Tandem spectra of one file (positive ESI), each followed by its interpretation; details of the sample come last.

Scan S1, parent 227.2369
69.070; 100 (C5H9+) | 55.055; 73 (C4H7+) | 83.086; 63 (C6H11+) | 97.101; 50 (C7H13+) | 57.070; 44 (C4H9+) | 95.086; 34 (C7H11+) | 67.054; 32 (C5H7+) | 81.070; 30 (C6H9+) | 93.070; 22 | 71.086; 21 (C5H11+) | 111.117; 19 (C8H15+) | 109.101; 19 (C8H13+) | 79.054; 17 | 121.101; 17 | 107.086; 17 | 135.117; 14 | 97.065; 13 | 191.180; 13 | 71.049; 12 (C4H7O+) | 85.101; 10 (C6H13+) | 83.049; 9 | 209.154; 8 | 84.044; 8 | 91.054; 7 | 85.065; 7 (C5H9O+) | 86.096; 7 | 95.049; 7 | 111.081; 7
What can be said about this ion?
Ion C15H31O+, likely [M+H]+ of C15H30O; structure open. Confidence 0.95. Retention 0.1 min.

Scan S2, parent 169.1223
55.055; 100 (C4H7+) | 72.044; 75 | 69.070; 67 (C5H9+) | 89.071; 65 | 83.086; 57 (C6H11+) | 97.101; 33 (C7H13+) | 79.054; 30 (C6H7+) | 93.070; 30 (C7H9+) | 107.086; 30 (C8H11+) | 67.054; 24 (C5H7+) | 84.044; 24 | 97.065; 23 (C6H9O+) | 81.070; 23 (C6H9+) | 125.096; 22 (C8H13O+) | 83.049; 22 (C5H7O+) | 95.086; 18 (C7H11+) | 73.028; 16 (C3H5O2+) | 71.049; 16 (C4H7O+) | 135.117; 15 | 55.018; 15 (C3H3O+) | 57.034; 15 (C3H5O+) | 57.070; 15 (C4H9+) | 153.091; 14 (C9H13O2+) | 111.044; 14 (C6H7O2+) | 111.080; 13 (C7H11O+) | 99.044; 12 (C5H7O2+) | 156.093; 11 | 126.055; 11
What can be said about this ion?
Composition C10H17O2+; not identified further. Confidence 0.97. Retention 0.1 min.

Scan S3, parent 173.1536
95.086; 100 (C7H11+) | 67.054; 64 (C5H7+) | 81.070; 63 (C6H9+) | 109.101; 34 (C8H13+) | 69.070; 34 (C5H9+) | 55.055; 31 (C4H7+) | 57.070; 31 (C4H9+) | 71.049; 31 (C4H7O+) | 85.028; 21 | 61.011; 18 | 79.021; 16 | 57.034; 15 (C3H5O+) | 85.065; 15 (C5H9O+) | 89.060; 15 | 131.086; 14 | 93.070; 14 (C7H9+) | 99.044; 12 | 113.060; 12 | 79.054; 11 (C6H7+) | 69.034; 11 (C4H5O+) | 155.107; 10 | 83.049; 10 (C5H7O+) | 71.086; 9 (C5H11+) | 117.070; 9 | 103.076; 9 (C5H11O2+) | 83.086; 9 (C6H11+) | 127.112; 8 (C8H15O+) | 95.049; 8
What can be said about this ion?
Composition C10H21O2+; not identified further. Confidence 1.00. Retention 0.1 min.

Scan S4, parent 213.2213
69.070; 100 (C5H9+) | 55.055; 75 (C4H7+) | 83.086; 63 (C6H11+) | 97.101; 52 (C7H13+) | 57.070; 41 (C4H9+) | 81.070; 28 (C6H9+) | 95.086; 28 (C7H11+) | 88.076; 27 | 67.054; 26 (C5H7+) | 93.070; 20 | 121.101; 19 | 79.054; 18 | 107.086; 17 | 111.117; 15 (C8H15+) | 71.086; 15 (C5H11+) | 84.044; 13 | 97.065; 12 | 135.117; 11 | 83.049; 10 | 71.049; 10 (C4H7O+) | 109.101; 9 (C8H13+) | 177.164; 9 | 57.034; 9 (C3H5O+) | 95.049; 8 | 70.065; 8 | 86.097; 7 | 91.054; 7 | 85.065; 7 (C5H9O+)
Which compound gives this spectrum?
Ion C14H29O+, likely [M+H]+ of C14H28O; structure open. Confidence 0.92. Retention 0.1 min.

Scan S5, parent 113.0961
69.034; 100 (C4H5O+) | 67.054; 23 (C5H7+) | 70.029; 18 | 95.086; 15 (C7H11+) | 96.008; 14 | 57.034; 11 (C3H5O+) | 71.049; 9 (C4H7O+) | 95.049; 8 | 68.050; 6 | 85.065; 5 (C5H9O+) | 67.018; 5 | 53.003; 5 | 95.013; 5 | 85.029; 4 | 69.070; 4 | 67.029; 3 | 65.039; 2 | 55.055; 2 | 85.076; 2
What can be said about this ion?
Ion C7H13O+, likely [M+H]+ of C7H12O; structure open. Confidence 0.97. Retention 0.1 min.
Chance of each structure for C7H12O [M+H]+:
  26% 4-Heptenal, CCC=CCCC=O
  4% 1,6-Heptadien-4-ol, C=CCC(O)CC=C
  70% not listed

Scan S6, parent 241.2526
69.070; 100 (C5H9+) | 55.055; 69 (C4H7+) | 83.086; 66 (C6H11+) | 97.101; 62 (C7H13+) | 57.070; 47 (C4H9+) | 71.086; 26 (C5H11+) | 111.117; 22 (C8H15+) | 81.070; 18 (C6H9+) | 67.054; 18 (C5H7+) | 95.086; 15 (C7H11+) | 85.101; 12 (C6H13+) | 109.101; 10 (C8H13+) | 93.070; 9 | 121.101; 8 | 79.054; 8 | 107.086; 7 | 84.044; 6 | 223.169; 6 | 205.195; 5 | 135.117; 5 | 97.065; 5 | 123.117; 5 (C9H15+) | 105.070; 5 | 71.049; 4 (C4H7O+) | 125.133; 4 (C9H17+) | 107.049; 4 | 85.065; 4 | 91.054; 4
Identity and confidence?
Composition C16H33O+; not identified further. Confidence 1.00. Retention 0.1 min.

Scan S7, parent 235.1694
235.169; 100 (C15H23O2+ (precursor)) | 57.070; 40 (C4H9+) | 95.086; 26 (C7H11+) | 81.070; 25 (C6H9+) | 179.107; 23 (C11H15O2+) | 67.054; 18 (C5H7+) | 91.054; 15 (C7H7+) | 109.101; 11 (C8H13+) | 105.070; 10 (C8H9+) | 58.995; 9 | 119.086; 9 (C9H11+) | 93.070; 9 (C7H9+) | 133.101; 9 (C10H13+) | 217.195; 8 | 120.081; 7 | 79.054; 7 (C6H7+) | 69.070; 7 (C5H9+) | 55.055; 7 (C4H7+) | 164.016; 7 | 121.101; 6 (C9H13+) | 123.117; 6 (C9H15+) | 95.049; 6 (C6H7O+) | 107.086; 6 (C8H11+) | 191.028; 5 | 101.060; 4 (C5H9O2+) | 123.044; 4 (C7H7O2+) | 147.116; 3 (C11H15+) | 161.133; 3 (C12H17+)
What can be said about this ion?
Ion C15H23O2+; neutral C15H22O2, RDBE 5; structure open. Retention 0.1 min.

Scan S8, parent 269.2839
69.070; 100 (C5H9+) | 55.055; 75 (C4H7+) | 83.086; 73 (C6H11+) | 57.070; 65 (C4H9+) | 97.101; 62 (C7H13+) | 81.070; 40 (C6H9+) | 95.086; 35 (C7H11+) | 71.086; 34 (C5H11+) | 251.201; 29 | 67.054; 27 (C5H7+) | 111.117; 26 (C8H15+) | 93.070; 24 | 121.101; 23 | 79.054; 18 | 109.101; 18 (C8H13+) | 85.101; 16 (C6H13+) | 135.117; 15 | 107.086; 11 | 97.065; 11 | 233.190; 7 | 119.086; 7 | 91.054; 7 | 149.132; 7 | 105.070; 6 | 135.080; 6 | 123.080; 6 | 71.049; 6 (C4H7O+) | 85.065; 6 (C5H9O+)
Which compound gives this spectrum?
Ion C18H37O+, likely [M+H]+ of C18H36O; structure open. Confidence 0.78. Retention 0.1 min.

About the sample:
Source: Mus musculus
Acquired on: Q Exactive
Sample: time: 89 days post infection; health: Chagas disease; material: large intestine tissue; setting: 5 cm from anus; method: reverse phase C8, positive ESI, Q Exactive Plus, ddMS2; treatment: Trypanosoma cruzi infection
Dataset: Mice GIMap Large-Intestine Positive
